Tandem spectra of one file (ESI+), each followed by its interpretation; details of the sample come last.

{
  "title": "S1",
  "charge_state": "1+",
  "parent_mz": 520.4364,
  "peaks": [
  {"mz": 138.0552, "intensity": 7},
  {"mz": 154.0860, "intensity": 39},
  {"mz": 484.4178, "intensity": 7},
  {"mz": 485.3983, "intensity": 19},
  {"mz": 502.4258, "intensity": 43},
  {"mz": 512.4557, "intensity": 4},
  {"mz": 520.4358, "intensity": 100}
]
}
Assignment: The ion is C32H58NO4+. Estimated probability 0.99. It comes off at 6.6 min.
Peak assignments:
  m/z 138.0552 C7H8NO2+
  m/z 154.0860 C8H12NO2+
  m/z 485.3983 C32H53O3+ loss of H2O + NH3
  m/z 502.4258 C32H56NO3+ loss of H2O
  m/z 520.4358 precursor

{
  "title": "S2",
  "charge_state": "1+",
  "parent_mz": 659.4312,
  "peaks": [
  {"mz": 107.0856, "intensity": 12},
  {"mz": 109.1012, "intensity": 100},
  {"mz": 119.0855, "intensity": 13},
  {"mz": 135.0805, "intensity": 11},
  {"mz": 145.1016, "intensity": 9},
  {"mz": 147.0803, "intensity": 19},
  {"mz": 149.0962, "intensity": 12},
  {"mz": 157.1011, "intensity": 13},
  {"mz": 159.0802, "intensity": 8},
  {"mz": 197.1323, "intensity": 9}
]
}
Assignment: Putatively Fucoxanthin (C42H58O6, [M+H]+): CC(=O)OC1CC(C)(C)C(=C=CC(C)=CC=CC(C)=CC=CC=C(C)C=CC=C(C)C(=O)CC23OC2(C)CC(O)CC3(C)C)C(C)(O)C1. It comes off at 6.9 min.
Peak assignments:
  m/z 107.0856 C8H11+
  m/z 109.1012 C8H13+
  m/z 119.0855 C9H11+
  m/z 135.0805 C9H11O+
  m/z 145.1016 C11H13+
  m/z 147.0803 C10H11O+
  m/z 149.0962 C10H13O+
  m/z 157.1011 C12H13+
  m/z 159.0802 C11H11O+
  m/z 197.1323 C15H17+

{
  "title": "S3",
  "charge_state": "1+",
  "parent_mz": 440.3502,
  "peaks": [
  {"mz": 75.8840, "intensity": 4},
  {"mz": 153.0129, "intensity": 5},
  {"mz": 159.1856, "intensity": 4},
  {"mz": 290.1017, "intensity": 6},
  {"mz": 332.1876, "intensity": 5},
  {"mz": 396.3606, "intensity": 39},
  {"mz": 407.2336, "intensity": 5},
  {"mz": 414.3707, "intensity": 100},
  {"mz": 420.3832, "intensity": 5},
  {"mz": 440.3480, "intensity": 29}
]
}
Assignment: Not annotated. It comes off at 7.0 min.

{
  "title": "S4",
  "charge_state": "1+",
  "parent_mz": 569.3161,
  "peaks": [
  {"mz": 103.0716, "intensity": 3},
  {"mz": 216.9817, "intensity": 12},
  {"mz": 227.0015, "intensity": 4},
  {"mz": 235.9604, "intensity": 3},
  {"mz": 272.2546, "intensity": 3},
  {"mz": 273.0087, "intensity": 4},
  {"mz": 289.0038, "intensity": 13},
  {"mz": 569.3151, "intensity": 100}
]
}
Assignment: No annotation. It comes off at 7.0 min.

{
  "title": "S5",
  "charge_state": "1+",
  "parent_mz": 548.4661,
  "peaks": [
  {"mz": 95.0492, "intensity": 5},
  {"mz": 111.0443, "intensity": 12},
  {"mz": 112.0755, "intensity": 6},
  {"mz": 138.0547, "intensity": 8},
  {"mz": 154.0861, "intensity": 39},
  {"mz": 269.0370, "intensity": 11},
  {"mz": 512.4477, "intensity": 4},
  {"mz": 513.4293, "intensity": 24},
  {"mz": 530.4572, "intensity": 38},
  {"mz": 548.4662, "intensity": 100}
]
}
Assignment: The ion is C34H62NO4+. Estimated probability 0.91. It comes off at 7.5 min.
Peak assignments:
  m/z 95.0492 C6H7O+
  m/z 111.0443 C6H7O2+
  m/z 112.0755 C6H10NO+
  m/z 138.0547 C7H8NO2+
  m/z 154.0861 C8H12NO2+
  m/z 512.4477 C34H58NO2+ loss of 2 H2O
  m/z 513.4293 C34H57O3+ loss of H2O + NH3
  m/z 530.4572 C34H60NO3+ loss of H2O
  m/z 548.4662 precursor

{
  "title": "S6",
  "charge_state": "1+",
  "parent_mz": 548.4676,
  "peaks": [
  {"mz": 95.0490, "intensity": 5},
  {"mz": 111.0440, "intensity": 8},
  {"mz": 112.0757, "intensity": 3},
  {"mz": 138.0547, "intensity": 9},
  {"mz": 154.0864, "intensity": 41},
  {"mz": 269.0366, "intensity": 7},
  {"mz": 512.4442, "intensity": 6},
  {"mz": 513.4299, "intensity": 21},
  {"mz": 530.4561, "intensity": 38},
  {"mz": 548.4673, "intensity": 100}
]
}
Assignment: The ion is C34H62NO4+. Estimated probability 0.91. It comes off at 7.6 min.
Peak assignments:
  m/z 95.0490 C6H7O+
  m/z 111.0440 C6H7O2+
  m/z 112.0757 C6H10NO+
  m/z 138.0547 C7H8NO2+
  m/z 154.0864 C8H12NO2+
  m/z 513.4299 C34H57O3+ loss of H2O + NH3
  m/z 530.4561 C34H60NO3+ loss of H2O
  m/z 548.4673 precursor

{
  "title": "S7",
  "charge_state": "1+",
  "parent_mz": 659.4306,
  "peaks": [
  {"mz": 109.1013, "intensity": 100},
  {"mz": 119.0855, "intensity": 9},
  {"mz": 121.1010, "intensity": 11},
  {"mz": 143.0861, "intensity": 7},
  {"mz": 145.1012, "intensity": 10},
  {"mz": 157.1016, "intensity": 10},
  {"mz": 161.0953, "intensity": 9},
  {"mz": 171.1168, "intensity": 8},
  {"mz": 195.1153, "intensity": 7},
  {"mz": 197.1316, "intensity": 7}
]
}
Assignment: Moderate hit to Fucoxanthin, C(C=CC=C(C)C=CC=C(C)C=C=C1C(C)(C)CC(OC(C)=O)CC1(C)O)=C(C)C=CC=C(C)C(=O)CC12OC1(C)CC(O)CC2(C)C; C42H58O6 as [M+H]+. The formula is firmer than the structure. It comes off at 7.7 min.
Peak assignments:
  m/z 109.1013 C8H13+
  m/z 119.0855 C9H11+
  m/z 121.1010 C9H13+
  m/z 143.0861 C11H11+
  m/z 145.1012 C11H13+
  m/z 157.1016 C12H13+
  m/z 161.0953 C11H13O+
  m/z 171.1168 C13H15+

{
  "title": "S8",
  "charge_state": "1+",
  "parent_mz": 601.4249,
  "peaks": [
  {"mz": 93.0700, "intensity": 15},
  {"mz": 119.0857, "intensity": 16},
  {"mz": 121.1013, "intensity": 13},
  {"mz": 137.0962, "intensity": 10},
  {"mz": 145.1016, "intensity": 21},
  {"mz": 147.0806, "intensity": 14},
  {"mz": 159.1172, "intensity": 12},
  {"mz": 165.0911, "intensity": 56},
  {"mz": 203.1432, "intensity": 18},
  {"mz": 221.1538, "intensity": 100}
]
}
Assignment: The ion is C40H57O4+. Estimated probability 1.00. It comes off at 8.2 min.
Peak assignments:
  m/z 93.0700 C7H9+
  m/z 119.0857 C9H11+
  m/z 121.1013 C9H13+
  m/z 137.0962 C9H13O+
  m/z 145.1016 C11H13+
  m/z 147.0806 C10H11O+
  m/z 159.1172 C12H15+
  m/z 165.0911 C10H13O2+
  m/z 203.1432 C14H19O+
  m/z 221.1538 C14H21O2+

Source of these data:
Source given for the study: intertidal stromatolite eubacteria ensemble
Mass spectrometer: Q Exactive
Preparation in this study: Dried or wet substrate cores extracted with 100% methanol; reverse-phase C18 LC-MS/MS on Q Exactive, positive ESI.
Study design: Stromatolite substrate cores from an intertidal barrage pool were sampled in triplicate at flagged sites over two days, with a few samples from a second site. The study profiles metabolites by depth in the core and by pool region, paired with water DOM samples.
This injection: extract: methanol (100%); method: C18 reverse phase, positive ESI, Q Exactive; time: day 2; core depth: bottom; setting: Middle of pool; material: stromatolite substrate core
Project: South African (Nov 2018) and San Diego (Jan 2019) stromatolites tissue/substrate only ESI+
